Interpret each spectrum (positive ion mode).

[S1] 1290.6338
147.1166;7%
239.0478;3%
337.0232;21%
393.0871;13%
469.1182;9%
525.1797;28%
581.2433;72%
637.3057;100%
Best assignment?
No confident match or formula. Eluted at 19.1 min.

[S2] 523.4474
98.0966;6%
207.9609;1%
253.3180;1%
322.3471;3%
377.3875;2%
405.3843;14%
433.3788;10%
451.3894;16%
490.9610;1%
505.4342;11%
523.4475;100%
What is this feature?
Best ion formula, uncertain: C31H59N2O4+. Eluted at 18.6 min.
Assigned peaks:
  m/z 523.4475 C31H59N2O4+ (precursor)
  m/z 505.4342 C31H57N2O3+ (H2O lost)
  m/z 451.3894 C27H51N2O3+ (C4H8O lost)
  m/z 433.3788 C27H49N2O2+ (C4H10O2 lost)
  m/z 405.3843 C26H49N2O+
  m/z 377.3875 C25H49N2+
  m/z 322.3471 C22H44N+
  m/z 98.0966 C6H12N+

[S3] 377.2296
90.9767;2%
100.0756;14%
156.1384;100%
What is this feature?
No confident match or formula. Eluted at 19.0 min.

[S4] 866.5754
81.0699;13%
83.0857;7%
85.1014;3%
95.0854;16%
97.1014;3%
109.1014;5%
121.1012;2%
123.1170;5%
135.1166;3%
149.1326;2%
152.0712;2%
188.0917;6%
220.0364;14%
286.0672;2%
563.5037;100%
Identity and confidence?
C44H85NO13P+; most likely C44H84NO13P as [M+H]+. No structure assigned. Eluted at 18.6 min.
Assigned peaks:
  m/z 563.5037 C36H67O4+
  m/z 220.0364 C7H11NO5P+
  m/z 188.0917 C8H14NO4+
  m/z 123.1170 C9H15+
  m/z 109.1014 C8H13+
  m/z 95.0854 C7H11+
  m/z 83.0857 C6H11+
  m/z 81.0699 C6H9+

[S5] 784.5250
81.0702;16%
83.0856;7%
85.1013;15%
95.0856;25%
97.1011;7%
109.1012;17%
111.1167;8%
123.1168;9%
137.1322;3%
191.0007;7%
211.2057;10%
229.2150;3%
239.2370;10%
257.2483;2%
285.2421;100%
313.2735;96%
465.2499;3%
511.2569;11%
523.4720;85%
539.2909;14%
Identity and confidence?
Level 3: SQDG 14:0_16:0 | C39H74O12S | [M+NH4]+. Eluted at 18.9 min.
Assigned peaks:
  m/z 539.2909 C25H47O10S+
  m/z 523.4720 C33H63O4+
  m/z 511.2569 C23H43O10S+
  m/z 313.2735 C19H37O3+
  m/z 285.2421 C17H33O3+
  m/z 239.2370 C16H31O+
  m/z 211.2057 C14H27O+
  m/z 191.0007 C6H7O5S+
  m/z 123.1168 C9H15+
  m/z 111.1167 C8H15+
  m/z 109.1012 C8H13+
  m/z 97.1011 C7H13+
  m/z 95.0856 C7H11+
  m/z 85.1013 C6H13+
  m/z 83.0856 C6H11+
  m/z 81.0702 C6H9+

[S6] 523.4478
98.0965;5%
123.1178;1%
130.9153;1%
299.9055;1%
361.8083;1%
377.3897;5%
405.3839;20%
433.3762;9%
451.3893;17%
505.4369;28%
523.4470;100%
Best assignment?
Best ion formula, uncertain: C31H59N2O4+. Eluted at 19.0 min.
Assigned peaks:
  m/z 523.4470 C31H59N2O4+ (precursor)
  m/z 505.4369 C31H57N2O3+ (H2O lost)
  m/z 451.3893 C27H51N2O3+ (C4H8O lost)
  m/z 405.3839 C26H49N2O+
  m/z 377.3897 C25H49N2+
  m/z 98.0965 C6H12N+

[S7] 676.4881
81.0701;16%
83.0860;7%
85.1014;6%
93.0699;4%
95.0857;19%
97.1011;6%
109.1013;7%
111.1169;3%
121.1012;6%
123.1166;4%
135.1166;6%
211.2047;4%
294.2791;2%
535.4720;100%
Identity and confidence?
phosphatidylethanolamine; PE 31:1; C36H70NO8P; [M+H]+. Eluted at 19.1 min.
Assigned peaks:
  m/z 535.4720 C34H63O4+
  m/z 135.1166 C10H15+
  m/z 123.1166 C9H15+
  m/z 121.1012 C9H13+
  m/z 109.1013 C8H13+
  m/z 97.1011 C7H13+
  m/z 95.0857 C7H11+
  m/z 93.0699 C7H9+
  m/z 85.1014 C6H13+
  m/z 83.0860 C6H11+
  m/z 81.0701 C6H9+

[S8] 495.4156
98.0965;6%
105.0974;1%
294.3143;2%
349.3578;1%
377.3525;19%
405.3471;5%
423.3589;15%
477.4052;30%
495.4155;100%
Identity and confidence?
Ion formula C29H55N2O4+; adduct and structure open. Eluted at 18.6 min.
Assigned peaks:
  m/z 495.4155 C29H55N2O4+ (precursor)
  m/z 477.4052 C29H53N2O3+ (H2O lost)
  m/z 423.3589 C25H47N2O3+ (C4H8O lost)
  m/z 405.3471 C25H45N2O2+ (C4H10O2 lost)
  m/z 377.3525 C24H45N2O+
  m/z 349.3578 C23H45N2+
  m/z 294.3143 C20H40N+
  m/z 98.0965 C6H12N+

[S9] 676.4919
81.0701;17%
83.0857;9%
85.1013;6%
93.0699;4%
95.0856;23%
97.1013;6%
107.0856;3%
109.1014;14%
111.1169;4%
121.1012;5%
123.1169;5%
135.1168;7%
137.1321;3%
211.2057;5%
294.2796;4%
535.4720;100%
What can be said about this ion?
Lipid: PE 31:1 (C36H70NO8P, [M+H]+). Eluted at 18.9 min.
Assigned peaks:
  m/z 535.4720 C34H63O4+
  m/z 294.2796 C19H36NO+
  m/z 211.2057 C14H27O+
  m/z 135.1168 C10H15+
  m/z 123.1169 C9H15+
  m/z 121.1012 C9H13+
  m/z 109.1014 C8H13+
  m/z 97.1013 C7H13+
  m/z 95.0856 C7H11+
  m/z 85.1013 C6H13+
  m/z 83.0857 C6H11+
  m/z 81.0701 C6H9+

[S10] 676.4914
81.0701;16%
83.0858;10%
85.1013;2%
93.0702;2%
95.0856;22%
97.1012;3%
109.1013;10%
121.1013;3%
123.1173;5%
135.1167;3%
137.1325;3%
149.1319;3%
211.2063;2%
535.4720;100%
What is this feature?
phosphatidylethanolamine; PE 31:1; C36H70NO8P; [M+H]+. Only the total of carbons and double bonds is known. Eluted at 18.7 min.
Assigned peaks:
  m/z 535.4720 C34H63O4+
  m/z 123.1173 C9H15+
  m/z 109.1013 C8H13+
  m/z 95.0856 C7H11+
  m/z 83.0858 C6H11+
  m/z 81.0701 C6H9+

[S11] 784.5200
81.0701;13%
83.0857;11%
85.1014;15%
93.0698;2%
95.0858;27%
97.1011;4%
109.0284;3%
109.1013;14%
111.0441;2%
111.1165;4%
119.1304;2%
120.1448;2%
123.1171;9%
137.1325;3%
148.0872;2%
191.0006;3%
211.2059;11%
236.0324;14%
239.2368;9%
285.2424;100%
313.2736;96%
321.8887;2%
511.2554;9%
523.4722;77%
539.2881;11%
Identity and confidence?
Fragments are those of a sulfoquinovosyldiacylglycerol. Mass fits SQDG 14:0_16:0, C39H74O12S, as [M+NH4]+. Branching and the place of the chain on the backbone are not determined. Eluted at 19.1 min.
Assigned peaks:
  m/z 539.2881 C25H47O10S+
  m/z 523.4722 C33H63O4+
  m/z 511.2554 C23H43O10S+
  m/z 313.2736 C19H37O3+
  m/z 285.2424 C17H33O3+
  m/z 239.2368 C16H31O+
  m/z 236.0324 C11H8O6+•
  m/z 211.2059 C14H27O+
  m/z 123.1171 C9H15+
  m/z 109.1013 C8H13+
  m/z 97.1011 C7H13+
  m/z 95.0858 C7H11+
  m/z 85.1014 C6H13+
  m/z 83.0857 C6H11+
  m/z 81.0701 C6H9+

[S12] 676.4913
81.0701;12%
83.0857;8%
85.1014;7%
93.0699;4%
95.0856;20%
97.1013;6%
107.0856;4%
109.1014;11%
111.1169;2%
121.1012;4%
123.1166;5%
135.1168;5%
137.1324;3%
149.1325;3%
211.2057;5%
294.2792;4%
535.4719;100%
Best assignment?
Fragments are those of a phosphatidylethanolamine. Mass fits PE 31:1, C36H70NO8P, as [M+H]+. Eluted at 18.8 min.
Assigned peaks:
  m/z 535.4719 C34H63O4+
  m/z 294.2792 C19H36NO+
  m/z 211.2057 C14H27O+
  m/z 135.1168 C10H15+
  m/z 123.1166 C9H15+
  m/z 121.1012 C9H13+
  m/z 109.1014 C8H13+
  m/z 97.1013 C7H13+
  m/z 95.0856 C7H11+
  m/z 93.0699 C7H9+
  m/z 85.1014 C6H13+
  m/z 83.0857 C6H11+
  m/z 81.0701 C6H9+

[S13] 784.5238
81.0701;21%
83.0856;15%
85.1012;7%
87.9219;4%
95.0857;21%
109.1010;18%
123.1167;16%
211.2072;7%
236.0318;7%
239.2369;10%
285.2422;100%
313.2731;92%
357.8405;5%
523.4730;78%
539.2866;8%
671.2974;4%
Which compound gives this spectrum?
SQDG 14:0_16:0, C39H74O12S, [M+NH4]+; sulfoquinovosyldiacylglycerol by its class-specific fragments. Eluted at 18.8 min.
Assigned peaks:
  m/z 539.2866 C25H47O10S+
  m/z 523.4730 C33H63O4+
  m/z 313.2731 C19H37O3+
  m/z 285.2422 C17H33O3+
  m/z 239.2369 C16H31O+
  m/z 123.1167 C9H15+
  m/z 109.1010 C8H13+
  m/z 95.0857 C7H11+
  m/z 85.1012 C6H13+
  m/z 83.0856 C6H11+
  m/z 81.0701 C6H9+

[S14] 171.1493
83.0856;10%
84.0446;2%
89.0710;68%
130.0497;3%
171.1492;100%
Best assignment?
C9H19N2O+; most likely C9H18N2O as [M+H]+. No structure assigned. Eluted at 19.0 min.
Candidates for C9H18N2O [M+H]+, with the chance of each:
  3-Cyclohexyl-1,1-dimethylurea, CN(C)C(=O)NC1CCCCC1 (0.10)
  other (0.90)
Assigned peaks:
  m/z 171.1492 C9H19N2O+ (precursor)
  m/z 89.0710 C3H9N2O+ (C6H10 lost)
  m/z 83.0856 C6H11+ (C3H8N2O lost)

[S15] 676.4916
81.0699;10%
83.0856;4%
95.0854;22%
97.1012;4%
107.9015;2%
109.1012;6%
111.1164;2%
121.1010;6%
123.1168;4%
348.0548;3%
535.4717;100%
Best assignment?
[M+H]+ of PE 31:1, C36H70NO8P (rule-based lipid annotation). Eluted at 18.6 min.
Assigned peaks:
  m/z 535.4717 C34H63O4+
  m/z 123.1168 C9H15+
  m/z 121.1010 C9H13+
  m/z 109.1012 C8H13+
  m/z 97.1012 C7H13+
  m/z 95.0854 C7H11+
  m/z 83.0856 C6H11+
  m/z 81.0699 C6H9+

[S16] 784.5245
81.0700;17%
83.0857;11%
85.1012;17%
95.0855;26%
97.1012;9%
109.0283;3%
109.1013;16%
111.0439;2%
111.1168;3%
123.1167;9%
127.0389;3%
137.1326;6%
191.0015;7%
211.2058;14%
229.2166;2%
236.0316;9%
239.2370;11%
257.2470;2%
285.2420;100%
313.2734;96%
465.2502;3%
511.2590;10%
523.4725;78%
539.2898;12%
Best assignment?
Head-group and chain ions give sulfoquinovosyldiacylglycerol: SQDG 14:0_16:0, C39H74O12S, [M+NH4]+. Eluted at 19.0 min.
Assigned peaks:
  m/z 539.2898 C25H47O10S+
  m/z 523.4725 C33H63O4+
  m/z 511.2590 C23H43O10S+
  m/z 313.2734 C19H37O3+
  m/z 285.2420 C17H33O3+
  m/z 239.2370 C16H31O+
  m/z 211.2058 C14H27O+
  m/z 191.0015 C6H7O5S+
  m/z 137.1326 C10H17+
  m/z 123.1167 C9H15+
  m/z 109.1013 C8H13+
  m/z 97.1012 C7H13+
  m/z 95.0855 C7H11+
  m/z 85.1012 C6H13+
  m/z 83.0857 C6H11+
  m/z 81.0700 C6H9+

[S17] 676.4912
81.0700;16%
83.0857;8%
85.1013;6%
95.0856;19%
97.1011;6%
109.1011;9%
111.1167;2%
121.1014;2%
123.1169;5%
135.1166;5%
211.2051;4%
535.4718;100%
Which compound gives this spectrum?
Level 3: PE 31:1 | C36H70NO8P | [M+H]+. Sum composition; the individual chains are not resolved. Eluted at 19.0 min.
Assigned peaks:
  m/z 535.4718 C34H63O4+
  m/z 135.1166 C10H15+
  m/z 123.1169 C9H15+
  m/z 109.1011 C8H13+
  m/z 97.1011 C7H13+
  m/z 95.0856 C7H11+
  m/z 85.1013 C6H13+
  m/z 83.0857 C6H11+
  m/z 81.0700 C6H9+

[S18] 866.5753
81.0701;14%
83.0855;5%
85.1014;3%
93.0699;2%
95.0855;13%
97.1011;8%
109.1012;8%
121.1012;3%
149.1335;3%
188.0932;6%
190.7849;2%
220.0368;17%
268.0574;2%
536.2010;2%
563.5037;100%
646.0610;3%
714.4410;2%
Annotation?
C44H85NO13P+; most likely C44H84NO13P as [M+H]+. No structure assigned. Eluted at 18.7 min.
Assigned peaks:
  m/z 563.5037 C36H67O4+
  m/z 220.0368 C7H11NO5P+
  m/z 109.1012 C8H13+
  m/z 97.1011 C7H13+
  m/z 95.0855 C7H11+
  m/z 83.0855 C6H11+
  m/z 81.0701 C6H9+

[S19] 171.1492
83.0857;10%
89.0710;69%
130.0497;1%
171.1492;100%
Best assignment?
C9H19N2O+; most likely C9H18N2O as [M+H]+. No structure assigned. Eluted at 18.7 min.
Assigned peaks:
  m/z 171.1492 C9H19N2O+ (precursor)
  m/z 89.0710 C3H9N2O+ (C6H10 lost)
  m/z 83.0857 C6H11+ (C3H8N2O lost)

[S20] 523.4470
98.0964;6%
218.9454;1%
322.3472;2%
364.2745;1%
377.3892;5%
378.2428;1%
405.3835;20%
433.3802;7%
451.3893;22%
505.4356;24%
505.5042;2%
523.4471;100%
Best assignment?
Best ion formula, uncertain: C31H59N2O4+. Eluted at 18.9 min.
Assigned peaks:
  m/z 523.4471 C31H59N2O4+ (precursor)
  m/z 505.4356 C31H57N2O3+ (H2O lost)
  m/z 451.3893 C27H51N2O3+ (C4H8O lost)
  m/z 433.3802 C27H49N2O2+ (C4H10O2 lost)
  m/z 405.3835 C26H49N2O+
  m/z 377.3892 C25H49N2+
  m/z 322.3472 C22H44N+
  m/z 98.0964 C6H12N+

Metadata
Source: Serratia plymuthica
Instrument: Q-Exactive
Preparation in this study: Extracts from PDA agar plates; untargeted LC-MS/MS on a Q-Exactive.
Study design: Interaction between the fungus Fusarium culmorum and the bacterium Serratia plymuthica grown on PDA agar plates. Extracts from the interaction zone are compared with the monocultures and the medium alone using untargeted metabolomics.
Treatment: monoculture
Medium: PDA agar
Title: Fusarium - Serratia Interaction
Tags: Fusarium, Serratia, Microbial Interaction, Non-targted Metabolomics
